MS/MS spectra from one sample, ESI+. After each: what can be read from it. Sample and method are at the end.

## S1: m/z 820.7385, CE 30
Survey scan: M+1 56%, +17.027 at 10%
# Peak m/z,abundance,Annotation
95.085,0.146,C7H11+
97.101,0.087,C7H13+
109.101,0.099,C8H13+
111.117,0.071,C8H15+
123.117,0.063,C9H15+
135.117,0.032,
137.132,0.044,C10H17+
265.252,0.054,C18H33O+
523.472,0.452,C33H63O4+
524.477,0.032,
535.472,0.145,C34H63O4+
536.475,0.053,
537.482,0.054,
551.503,0.108,C35H67O4+
563.503,1.000,C36H67O4+
564.507,0.092,
591.534,0.032,
Annotation: Tentative composition C51H98NO6+. RT 1252 s.

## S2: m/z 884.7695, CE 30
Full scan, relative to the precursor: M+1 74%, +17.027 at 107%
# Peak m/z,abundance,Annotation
93.070,0.202,C7H9+
95.085,0.528,C7H11+
97.101,0.218,C7H13+
105.070,0.202,C8H9+
107.085,0.209,C8H11+
109.101,0.364,C8H13+
117.070,0.200,C9H9+
119.085,0.313,C9H11+
121.101,0.226,C9H13+
123.117,0.200,C9H15+
131.085,0.342,C10H11+
133.101,0.193,C10H13+
135.117,0.229,C10H15+
145.101,0.212,C11H13+
147.117,0.151,C11H15+
159.117,0.163,C12H15+
161.132,0.202,C12H17+
185.132,0.164,C14H17+
201.164,0.379,C15H21+
203.179,0.139,C15H23+
313.275,0.257,
325.276,0.146,C23H35N+•
563.504,0.439,C39H65NO+•
565.519,1.000,C36H69O4+
583.475,0.178,
591.535,0.266,C38H71O4+
599.504,0.267,
611.504,0.222,C40H67O4+
Annotation: Composition C56H102NO6+; not identified further. Likely class: Glycerolipids. RT 1252 s.

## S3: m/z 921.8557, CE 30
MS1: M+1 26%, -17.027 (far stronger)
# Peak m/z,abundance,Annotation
97.101,0.034,
102.128,1.000,C6H16N+
103.131,0.215,
121.101,0.045,C9H13+
131.087,0.045,
201.164,0.070,C15H21+
277.233,0.031,
285.224,0.033,
325.274,0.039,
353.305,0.043,C22H41O3+
603.536,0.115,
609.482,0.033,
Annotation: Composition C57H113N2O6+; not identified further. This ion alone may not settle the call. RT 1253 s.

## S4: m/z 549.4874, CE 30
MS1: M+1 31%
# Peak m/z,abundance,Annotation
67.054,0.095,C5H7+
69.070,0.159,C5H9+
71.085,0.163,C5H11+
81.070,0.266,C6H9+
83.085,0.283,C6H11+
85.101,0.161,C6H13+
88.112,0.147,
95.085,0.437,C7H11+
97.101,0.162,C7H13+
109.101,0.185,C8H13+
111.117,0.143,C8H15+
121.101,0.134,C9H13+
123.117,0.169,C9H15+
135.117,0.133,C10H15+
137.132,0.115,C10H17+
151.149,0.086,C11H19+
185.817,0.062,
244.991,0.069,
331.790,0.059,
549.487,1.000,precursor
Annotation: Composition C35H65O4+; not identified further. Likely class: Glycerolipids. RT 1255 s.

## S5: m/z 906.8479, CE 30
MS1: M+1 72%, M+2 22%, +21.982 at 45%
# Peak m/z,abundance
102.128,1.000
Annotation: Composition C57H112NO6+; not identified further. RT 1259 s.

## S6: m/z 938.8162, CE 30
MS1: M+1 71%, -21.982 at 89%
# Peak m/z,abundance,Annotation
105.069,0.127,C8H9+
107.085,0.157,C8H11+
109.101,0.290,C8H13+
117.070,0.087,C9H9+
119.085,0.215,C9H11+
121.101,0.226,C9H13+
123.117,0.132,C9H15+
131.085,0.133,C10H11+
133.101,0.174,C10H13+
135.117,0.204,C10H15+
145.102,0.095,C11H13+
147.117,0.094,C11H15+
149.132,0.109,C11H17+
159.116,0.098,C12H15+
161.133,0.143,C12H17+
163.149,0.098,
175.148,0.109,C13H19+
201.164,0.077,
203.178,0.116,C15H23+
265.252,0.126,C18H33O+
287.237,0.229,C20H31O+
339.289,0.153,C21H39O3+
353.306,0.135,C25H39N+•
615.535,0.106,C40H71O4+
617.551,1.000,C40H73O4+
619.568,0.212,C43H73NO+•
625.518,0.552,C41H69O4+
639.534,0.402,C42H71O4+
Annotation: Composition C60H108NO6+; not identified further. Likely class: Glycerolipids. RT 1261 s.

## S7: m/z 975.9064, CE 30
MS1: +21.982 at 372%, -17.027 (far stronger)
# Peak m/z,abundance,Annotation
102.127,1.000,C6H16N+
103.131,0.134,
159.945,0.096,
188.887,0.108,
562.718,0.108,
566.660,0.123,
918.913,0.097,
Annotation: Composition C61H119N2O6+; not identified further. This ion alone may not settle the call. RT 1263 s.

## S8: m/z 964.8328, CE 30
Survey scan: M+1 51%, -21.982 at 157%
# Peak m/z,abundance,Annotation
102.074,0.110,
107.085,0.209,C8H11+
109.101,0.275,C8H13+
117.070,0.194,C9H9+
119.086,0.161,C9H11+
121.101,0.245,C9H13+
129.070,0.161,C10H9+
131.085,0.187,C10H11+
135.117,0.191,C10H15+
145.101,0.139,C11H13+
149.132,0.160,C11H17+
159.116,0.135,C12H15+
201.164,0.197,C15H21+
267.210,0.240,C20H27+
353.304,0.250,C22H41O3+
367.323,0.246,C26H41N+•
637.517,0.161,C42H69O4+
645.580,1.000,C42H77O4+
646.581,0.196,
651.539,0.297,
Annotation: Composition C62H110NO6+; not identified further. Likely class: Glycerolipids. RT 1264 s.

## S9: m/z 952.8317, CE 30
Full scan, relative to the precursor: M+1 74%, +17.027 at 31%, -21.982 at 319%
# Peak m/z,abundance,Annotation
105.070,0.132,C8H9+
107.086,0.142,C8H11+
109.101,0.372,C8H13+
111.044,0.265,C6H7O2+
111.117,0.128,C8H15+
117.070,0.108,C9H9+
119.085,0.200,C9H11+
121.101,0.235,C9H13+
123.117,0.143,C9H15+
131.085,0.194,C10H11+
133.101,0.187,C10H13+
135.117,0.196,C10H15+
145.101,0.088,C11H13+
147.117,0.103,C11H15+
149.133,0.136,C11H17+
159.117,0.113,C12H15+
161.132,0.099,C12H17+
175.148,0.119,C13H19+
201.164,0.217,C15H21+
287.236,0.215,C20H31O+
353.306,0.165,
369.336,0.116,C23H45O3+
631.566,0.737,C41H75O4+
632.565,0.095,
633.583,0.458,C44H75NO+•
639.535,1.000,C42H71O4+
640.538,0.087,
651.547,0.111,
Annotation: Composition C61H110NO6+; not identified further. RT 1269 s.

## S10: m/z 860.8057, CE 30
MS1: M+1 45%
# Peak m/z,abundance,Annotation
95.085,0.167,C7H11+
97.101,0.113,C7H13+
109.101,0.099,C8H13+
111.117,0.120,C8H15+
121.102,0.107,C9H13+
123.117,0.104,C9H15+
135.116,0.097,C10H15+
136.890,0.094,
549.491,0.262,
563.507,0.365,
575.505,0.353,
576.509,0.136,
577.519,1.000,C37H69O4+
589.520,0.204,
603.538,0.189,
Annotation: Tentative composition C55H106NO5+. RT 1283 s.

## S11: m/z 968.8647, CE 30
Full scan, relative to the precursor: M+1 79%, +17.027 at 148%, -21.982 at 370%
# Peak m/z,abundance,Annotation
105.070,0.212,C8H9+
107.085,0.199,C8H11+
109.101,0.381,C8H13+
117.070,0.192,C9H9+
119.086,0.371,C9H11+
121.101,0.272,C9H13+
123.117,0.239,C9H15+
131.085,0.246,C10H11+
133.101,0.161,C10H13+
135.116,0.233,C10H15+
145.102,0.331,C11H13+
147.117,0.238,C11H15+
157.101,0.181,C12H13+
159.118,0.200,
161.133,0.332,C12H17+
171.117,0.146,C13H15+
201.164,0.199,C15H21+
267.211,0.168,
287.238,0.352,
397.368,0.395,C25H49O3+
611.505,0.419,
639.543,0.268,
647.598,1.000,C45H77NO+•
648.606,0.145,C45H78NO+
649.611,0.834,C42H81O4+
655.570,0.325,
675.630,0.196,C47H81NO+•
683.600,0.433,
Annotation: Composition C62H114NO6+; not identified further. Likely class: Glycerolipids. RT 1284 s.

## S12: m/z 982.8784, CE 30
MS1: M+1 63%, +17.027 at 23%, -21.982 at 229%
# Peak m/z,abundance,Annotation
105.070,0.223,C8H9+
106.916,0.118,
107.085,0.153,C8H11+
109.102,0.255,C8H13+
111.117,0.168,C8H15+
119.086,0.171,C9H11+
121.101,0.298,C9H13+
135.117,0.172,C10H15+
149.133,0.116,C11H17+
175.148,0.130,C13H19+
215.023,0.136,
215.051,0.104,
287.239,0.212,
325.094,0.128,
397.369,0.142,C28H47N+•
625.520,0.241,C41H69O4+
639.533,0.230,C42H71O4+
641.551,0.162,
661.613,1.000,C43H81O4+
669.586,0.510,
683.593,0.173,
Annotation: Likely formula C63H112O6 ([M+NH4]+, ion C63H116NO6+). Likely class: Glycerolipids. RT 1287 s.

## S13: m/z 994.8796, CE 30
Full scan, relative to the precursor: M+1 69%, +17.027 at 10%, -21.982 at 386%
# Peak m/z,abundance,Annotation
105.070,0.104,C8H9+
109.102,0.139,C8H13+
117.070,0.152,C9H9+
119.085,0.215,C9H11+
121.101,0.155,C9H13+
123.117,0.123,C9H15+
129.070,0.163,C10H9+
131.086,0.215,C10H11+
131.136,0.081,
135.118,0.091,C10H15+
145.103,0.087,
149.134,0.085,
157.101,0.104,C12H13+
159.117,0.138,C12H15+
161.133,0.108,C12H17+
171.118,0.092,
185.133,0.165,C14H17+
201.164,0.389,C15H21+
267.210,0.143,C20H27+
277.698,0.070,
285.221,0.095,C20H29O+
353.307,0.293,C25H39N+•
397.368,0.287,
637.520,0.176,
675.630,1.000,C47H81NO+•
676.646,0.077,
681.580,0.199,C45H77O4+
Annotation: Composition C64H116NO6+; not identified further. Likely class: Glycerolipids. RT 1288 s.

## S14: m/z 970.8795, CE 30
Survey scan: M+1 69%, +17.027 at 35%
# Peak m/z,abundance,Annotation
105.070,0.112,C8H9+
107.086,0.271,C8H11+
109.101,0.418,C8H13+
119.085,0.163,C9H11+
121.101,0.542,C9H13+
123.117,0.250,C9H15+
131.086,0.115,C10H11+
133.101,0.166,C10H13+
135.117,0.267,C10H15+
149.133,0.232,C11H17+
151.148,0.119,C11H19+
163.148,0.467,C12H19+
173.133,0.190,C13H17+
175.148,0.117,C13H19+
177.164,0.223,C13H21+
243.211,0.307,C18H27+
261.221,0.173,C18H29O+
289.252,0.224,C20H33O+
353.307,0.226,C25H39N+•
397.368,0.276,
613.519,0.992,C40H69O4+
627.532,0.219,C41H71O4+
641.552,0.285,
647.596,1.000,C42H79O4+
649.613,0.342,C42H81O4+
657.581,0.932,C43H77O4+
675.627,0.928,C44H83O4+
685.616,0.422,
Annotation: Composition C62H116NO6+; not identified further. Likely class: Glycerolipids. RT 1291 s.

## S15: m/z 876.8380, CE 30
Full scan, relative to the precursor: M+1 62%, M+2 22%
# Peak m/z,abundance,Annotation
95.085,0.106,C7H11+
97.101,0.078,C7H13+
99.117,0.063,C7H15+
109.101,0.078,C8H13+
111.117,0.061,C8H15+
113.133,0.038,
121.101,0.037,
123.117,0.032,
127.149,0.040,C9H19+
135.117,0.063,C10H15+
141.164,0.035,
149.133,0.030,
251.238,0.043,
265.252,0.052,C18H33O+
577.555,1.000,C38H73O3+
578.562,0.051,
589.518,0.464,
590.521,0.063,
591.571,0.587,C39H75O3+
592.575,0.038,
603.556,0.035,
Annotation: Tentative composition C56H110NO5+. RT 1294 s.

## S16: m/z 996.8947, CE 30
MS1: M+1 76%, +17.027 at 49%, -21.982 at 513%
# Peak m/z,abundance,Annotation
105.070,0.252,C8H9+
107.086,0.173,C8H11+
109.102,0.429,C8H13+
117.070,0.280,C9H9+
119.085,0.380,C9H11+
121.101,0.266,C9H13+
131.085,0.364,C10H11+
133.102,0.283,C10H13+
135.117,0.236,C10H15+
147.081,0.192,C10H11O+
171.118,0.197,
173.133,0.199,C13H17+
175.148,0.191,C13H19+
201.164,0.250,C15H21+
203.180,0.321,C15H23+
213.752,0.179,
269.227,0.290,
279.121,0.174,C15H19O5+
353.304,0.165,C22H41O3+
389.817,0.183,
397.370,0.287,C28H47N+•
524.370,0.160,
639.535,0.255,C42H71O4+
675.631,1.000,C47H81NO+•
677.644,0.671,C44H85O4+
683.597,0.425,C45H79O4+
732.405,0.183,
992.431,0.185,
Annotation: Composition C64H118NO6+; not identified further. RT 1295 s.

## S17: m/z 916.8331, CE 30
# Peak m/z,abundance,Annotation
97.101,0.550,C7H13+
107.086,0.035,
109.101,0.221,C8H13+
111.116,0.348,C8H15+
121.102,0.076,C9H13+
123.117,0.118,C9H15+
125.133,0.109,C9H17+
135.117,0.103,C10H15+
137.133,0.066,C10H17+
149.133,0.065,C11H17+
151.149,0.045,C11H19+
163.150,0.042,
247.242,0.035,
265.252,0.045,C18H33O+
279.269,0.050,
321.316,0.068,C22H41O+
558.066,0.031,
591.568,0.075,
603.560,0.558,
604.552,0.036,
615.545,0.045,
617.571,1.000,C37H77O6+
618.573,0.052,
619.598,0.091,
631.573,0.151,
794.658,0.031,
882.621,0.032,
Annotation: Tentative composition C58H110NO6+. RT 1299 s.

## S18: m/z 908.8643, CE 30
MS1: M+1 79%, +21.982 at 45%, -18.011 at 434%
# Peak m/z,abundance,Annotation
95.085,0.295,C7H11+
97.101,0.189,C7H13+
109.101,0.234,C8H13+
111.117,0.132,C8H15+
123.116,0.121,C9H15+
137.133,0.112,C10H17+
152.195,0.041,
165.165,0.065,
226.250,0.039,
297.108,0.040,
537.490,0.076,
551.503,0.308,C35H67O4+
552.507,0.062,
565.520,0.497,
579.531,0.263,
580.539,0.047,
593.554,0.338,
594.550,0.051,
607.566,0.462,C39H75O4+
608.572,0.070,
621.582,1.000,C40H77O4+
622.587,0.122,
635.597,0.380,C41H79O4+
649.612,0.418,C42H81O4+
835.099,0.047,
Annotation: Level 3: TG 54:0 | C57H110O6 | [M+NH4]+. RT 1301 s.

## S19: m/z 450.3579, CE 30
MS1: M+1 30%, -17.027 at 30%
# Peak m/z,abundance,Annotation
60.081,0.708,C3H10N+
61.030,0.358,
65.048,0.354,
75.067,0.334,
88.112,1.000,C5H14N+
212.108,0.490,C14H14NO+
266.230,0.420,
Annotation: Composition C27H48NO4+; not identified further. RT 1306 s.

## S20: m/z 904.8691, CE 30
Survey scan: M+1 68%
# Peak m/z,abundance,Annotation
95.085,0.154,C7H11+
97.101,0.122,C7H13+
99.116,0.068,C7H15+
109.101,0.105,C8H13+
111.116,0.074,C8H15+
113.132,0.054,C8H17+
121.101,0.077,C9H13+
123.117,0.044,C9H15+
127.149,0.038,
135.116,0.064,C10H15+
149.133,0.049,C11H17+
265.252,0.050,C18H33O+
279.267,0.057,C19H35O+
591.570,0.477,C39H75O3+
592.572,0.041,
603.541,0.071,
604.544,0.053,
605.587,1.000,C40H77O3+
606.589,0.069,
617.550,0.419,
618.552,0.072,
619.573,0.114,
Annotation: Tentative composition C58H114NO5+. RT 1306 s.

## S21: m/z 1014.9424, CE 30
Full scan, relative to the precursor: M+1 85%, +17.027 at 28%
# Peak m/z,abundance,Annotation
109.101,0.193,C8H13+
121.101,0.202,C9H13+
123.117,0.242,C9H15+
135.117,0.186,C10H15+
137.133,0.126,C10H17+
163.147,0.109,C12H19+
245.224,0.119,
263.236,0.111,C18H31O+
587.509,0.393,
592.066,0.115,
601.526,0.228,
615.535,0.512,C40H71O4+
701.643,0.765,C46H85O4+
715.661,0.331,
717.673,1.000,C47H89O4+
729.672,0.578,
Annotation: Composition C65H124NO6+; not identified further. Likely class: Glycerolipids. RT 1313 s.

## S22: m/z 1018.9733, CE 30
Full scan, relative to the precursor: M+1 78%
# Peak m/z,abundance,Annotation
109.102,0.396,C8H13+
340.044,0.269,
398.401,0.269,
468.112,0.228,
577.528,0.272,
591.534,0.792,C38H71O4+
605.552,0.634,
661.613,0.491,C43H81O4+
705.672,0.387,C46H89O4+
717.675,0.522,C47H89O4+
719.690,1.000,C47H91O4+
731.690,0.510,C48H91O4+
733.715,0.547,
857.405,0.314,
942.254,0.249,
Annotation: triacylglycerol; TG 62:1; C65H124O6; [M+NH4]+. RT 1331 s.

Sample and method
Acquired on: Thermo Orbitrap ID-X Tribrid
Sample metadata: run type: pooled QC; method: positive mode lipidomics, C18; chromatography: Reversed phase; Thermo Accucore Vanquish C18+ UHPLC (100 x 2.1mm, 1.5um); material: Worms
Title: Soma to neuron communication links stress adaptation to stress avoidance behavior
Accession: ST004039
